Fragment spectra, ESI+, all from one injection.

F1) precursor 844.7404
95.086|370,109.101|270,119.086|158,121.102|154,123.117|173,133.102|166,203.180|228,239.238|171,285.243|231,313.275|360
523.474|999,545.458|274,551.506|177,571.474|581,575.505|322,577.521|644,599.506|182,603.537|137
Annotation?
triacylglycerol; TG 50:4; C53H94O6; [M+NH4]+. tR 27.1 min.
Annotated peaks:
- 603.537: C39H71O4+
- 599.506: C39H67O4+
- 577.521: C37H69O4+
- 575.505: C37H67O4+
- 571.474: C37H63O4+
- 551.506: C35H67O4+
- 545.458: C35H61O4+
- 523.474: C33H63O4+
- 313.275: C19H37O3+
- 285.243: C17H33O3+
- 239.238: C16H31O+
- 203.180: C15H23+
- 133.102: C10H13+
- 123.117: C9H15+
- 121.102: C9H13+
- 119.086: C9H11+
- 109.101: C8H13+
- 95.086: C7H11+

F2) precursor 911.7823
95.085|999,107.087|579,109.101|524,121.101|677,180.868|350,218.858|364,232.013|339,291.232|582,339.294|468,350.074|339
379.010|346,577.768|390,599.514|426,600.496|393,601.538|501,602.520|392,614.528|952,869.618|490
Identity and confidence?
Ion formula C57H103N2O6+; adduct and structure open. Another ion of the same compound would help confirm this. (p = 0.92). tR 27.1 min.
Annotated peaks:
- 614.528: C40H70O4+•
- 339.294: C24H37N+•
- 291.232: C19H31O2+
- 121.101: C9H13+
- 109.101: C8H13+
- 95.085: C7H11+

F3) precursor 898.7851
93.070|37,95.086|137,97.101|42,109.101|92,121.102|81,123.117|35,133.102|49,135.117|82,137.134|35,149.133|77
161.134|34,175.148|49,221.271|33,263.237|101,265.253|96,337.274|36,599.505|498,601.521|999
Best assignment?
triacylglycerol; TG 54:5; C57H100O6; [M+NH4]+. Only the total of carbons and double bonds is known. tR 27.3 min.
Annotated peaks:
- 601.521: C39H69O4+
- 599.505: C39H67O4+
- 265.253: C18H33O+
- 263.237: C18H31O+
- 175.148: C13H19+
- 149.133: C11H17+
- 135.117: C10H15+
- 133.102: C10H13+
- 121.102: C9H13+
- 109.101: C8H13+
- 97.101: C7H13+
- 95.086: C7H11+

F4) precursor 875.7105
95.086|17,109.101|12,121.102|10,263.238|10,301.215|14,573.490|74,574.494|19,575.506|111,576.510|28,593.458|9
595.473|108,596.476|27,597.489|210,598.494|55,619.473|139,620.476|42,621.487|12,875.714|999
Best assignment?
Ion C55H96NaO6+, likely [M+Na]+ of C55H96O6; structure open. Class: Glycerolipids. (p = 0.98). tR 27.0 min.
Annotated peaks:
- 875.714: precursor
- 619.473: C39H64NaO4+
- 575.506: C37H67O4+
- 573.490: C37H65O4+
- 301.215: C18H30NaO2+
- 263.238: C18H31O+
- 121.102: C9H13+
- 109.101: C8H13+
- 95.086: C7H11+

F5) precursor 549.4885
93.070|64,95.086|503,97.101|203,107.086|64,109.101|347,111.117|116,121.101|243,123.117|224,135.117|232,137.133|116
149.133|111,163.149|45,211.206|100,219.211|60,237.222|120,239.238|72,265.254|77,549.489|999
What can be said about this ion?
Ion C35H65O4+, likely [M+H-H2O]+ of C35H66O5; structure open. (p = 0.92). tR 27.2 min.
Annotated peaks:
- 549.489: precursor
- 265.254: C18H33O+
- 239.238: C16H31O+
- 237.222: C16H29O+
- 219.211: C16H27+
- 211.206: C14H27O+
- 163.149: C12H19+
- 149.133: C11H17+
- 137.133: C10H17+
- 135.117: C10H15+
- 123.117: C9H15+
- 121.101: C9H13+
- 111.117: C8H15+
- 109.101: C8H13+
- 107.086: C8H11+
- 97.101: C7H13+
- 95.086: C7H11+
- 93.070: C7H9+

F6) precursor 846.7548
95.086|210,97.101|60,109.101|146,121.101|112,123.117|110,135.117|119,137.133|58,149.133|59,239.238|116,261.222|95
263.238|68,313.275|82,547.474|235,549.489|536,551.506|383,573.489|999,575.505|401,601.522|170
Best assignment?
Level 3: TG 50:3 | C53H96O6 | [M+NH4]+. tR 27.3 min.
Annotated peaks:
- 601.522: C39H69O4+
- 575.505: C37H67O4+
- 573.489: C37H65O4+
- 551.506: C35H67O4+
- 549.489: C35H65O4+
- 547.474: C35H63O4+
- 313.275: C19H37O3+
- 263.238: C18H31O+
- 261.222: C18H29O+
- 239.238: C16H31O+
- 149.133: C11H17+
- 137.133: C10H17+
- 135.117: C10H15+
- 123.117: C9H15+
- 121.101: C9H13+
- 109.101: C8H13+
- 97.101: C7H13+
- 95.086: C7H11+

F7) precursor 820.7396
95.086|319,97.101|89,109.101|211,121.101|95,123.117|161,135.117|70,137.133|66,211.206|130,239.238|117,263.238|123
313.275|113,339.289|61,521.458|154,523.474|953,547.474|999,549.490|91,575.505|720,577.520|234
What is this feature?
triacylglycerol; TG 48:2; C51H94O6; [M+NH4]+. Only the total of carbons and double bonds is known. tR 27.3 min.
Annotated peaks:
- 577.520: C37H69O4+
- 575.505: C37H67O4+
- 549.490: C35H65O4+
- 547.474: C35H63O4+
- 523.474: C33H63O4+
- 521.458: C33H61O4+
- 339.289: C21H39O3+
- 313.275: C19H37O3+
- 263.238: C18H31O+
- 239.238: C16H31O+
- 211.206: C14H27O+
- 137.133: C10H17+
- 135.117: C10H15+
- 123.117: C9H15+
- 121.101: C9H13+
- 109.101: C8H13+
- 97.101: C7H13+
- 95.086: C7H11+

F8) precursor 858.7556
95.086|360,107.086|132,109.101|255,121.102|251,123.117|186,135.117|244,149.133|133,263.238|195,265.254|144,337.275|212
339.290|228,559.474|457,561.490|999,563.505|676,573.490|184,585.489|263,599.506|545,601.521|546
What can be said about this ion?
Level 3: TG 51:4 | C54H96O6 | [M+NH4]+. Only the total of carbons and double bonds is known. tR 27.1 min.
Annotated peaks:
- 601.521: C39H69O4+
- 599.506: C39H67O4+
- 585.489: C38H65O4+
- 573.490: C37H65O4+
- 563.505: C36H67O4+
- 561.490: C36H65O4+
- 559.474: C36H63O4+
- 339.290: C21H39O3+
- 337.275: C21H37O3+
- 265.254: C18H33O+
- 263.238: C18H31O+
- 149.133: C11H17+
- 135.117: C10H15+
- 123.117: C9H15+
- 121.102: C9H13+
- 109.101: C8H13+
- 107.086: C8H11+
- 95.086: C7H11+

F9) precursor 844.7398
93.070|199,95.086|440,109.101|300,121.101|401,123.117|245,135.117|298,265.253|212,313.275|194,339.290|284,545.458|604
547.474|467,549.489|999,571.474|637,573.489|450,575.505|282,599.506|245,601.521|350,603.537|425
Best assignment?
Lipid: TG 50:4 (C53H94O6, [M+NH4]+). tR 27.0 min.
Annotated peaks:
- 603.537: C39H71O4+
- 601.521: C39H69O4+
- 599.506: C39H67O4+
- 575.505: C37H67O4+
- 573.489: C37H65O4+
- 571.474: C37H63O4+
- 549.489: C35H65O4+
- 547.474: C35H63O4+
- 545.458: C35H61O4+
- 339.290: C21H39O3+
- 313.275: C19H37O3+
- 265.253: C18H33O+
- 135.117: C10H15+
- 123.117: C9H15+
- 121.101: C9H13+
- 109.101: C8H13+
- 95.086: C7H11+
- 93.070: C7H9+

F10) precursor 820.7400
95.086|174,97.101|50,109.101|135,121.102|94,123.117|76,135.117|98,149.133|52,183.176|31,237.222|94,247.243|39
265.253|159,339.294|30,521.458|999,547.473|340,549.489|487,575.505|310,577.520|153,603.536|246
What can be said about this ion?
Level 3: TG 48:2 | C51H94O6 | [M+NH4]+. tR 27.1 min.
Annotated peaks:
- 603.536: C39H71O4+
- 577.520: C37H69O4+
- 575.505: C37H67O4+
- 549.489: C35H65O4+
- 547.473: C35H63O4+
- 521.458: C33H61O4+
- 265.253: C18H33O+
- 237.222: C16H29O+
- 149.133: C11H17+
- 135.117: C10H15+
- 123.117: C9H15+
- 121.102: C9H13+
- 109.101: C8H13+
- 97.101: C7H13+
- 95.086: C7H11+

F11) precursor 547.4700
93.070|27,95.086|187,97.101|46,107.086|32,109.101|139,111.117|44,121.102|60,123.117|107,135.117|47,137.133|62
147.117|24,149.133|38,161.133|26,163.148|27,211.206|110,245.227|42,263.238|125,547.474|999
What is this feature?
Ion C35H63O4+, likely [M+H-H2O]+ of C35H64O5; structure open. Class: Glycerolipids. (p = 0.90). tR 27.2 min.
Annotated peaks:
- 547.474: precursor
- 263.238: C18H31O+
- 245.227: C18H29+
- 211.206: C14H27O+
- 163.148: C12H19+
- 161.133: C12H17+
- 149.133: C11H17+
- 147.117: C11H15+
- 137.133: C10H17+
- 135.117: C10H15+
- 123.117: C9H15+
- 121.102: C9H13+
- 111.117: C8H15+
- 109.101: C8H13+
- 107.086: C8H11+
- 97.101: C7H13+
- 95.086: C7H11+
- 93.070: C7H9+

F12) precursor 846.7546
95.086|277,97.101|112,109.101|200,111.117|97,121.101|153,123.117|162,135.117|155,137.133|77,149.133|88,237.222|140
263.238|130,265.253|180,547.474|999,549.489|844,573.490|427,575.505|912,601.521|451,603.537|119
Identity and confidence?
[M+NH4]+ of TG 50:3, C53H96O6 (rule-based lipid annotation). tR 27.2 min.
Annotated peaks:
- 603.537: C39H71O4+
- 601.521: C39H69O4+
- 575.505: C37H67O4+
- 573.490: C37H65O4+
- 549.489: C35H65O4+
- 547.474: C35H63O4+
- 265.253: C18H33O+
- 263.238: C18H31O+
- 237.222: C16H29O+
- 149.133: C11H17+
- 137.133: C10H17+
- 135.117: C10H15+
- 123.117: C9H15+
- 121.101: C9H13+
- 111.117: C8H15+
- 109.101: C8H13+
- 97.101: C7H13+
- 95.086: C7H11+

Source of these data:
Organism: Homo sapiens
Mass spectrometer: LTQ Velos ETD
This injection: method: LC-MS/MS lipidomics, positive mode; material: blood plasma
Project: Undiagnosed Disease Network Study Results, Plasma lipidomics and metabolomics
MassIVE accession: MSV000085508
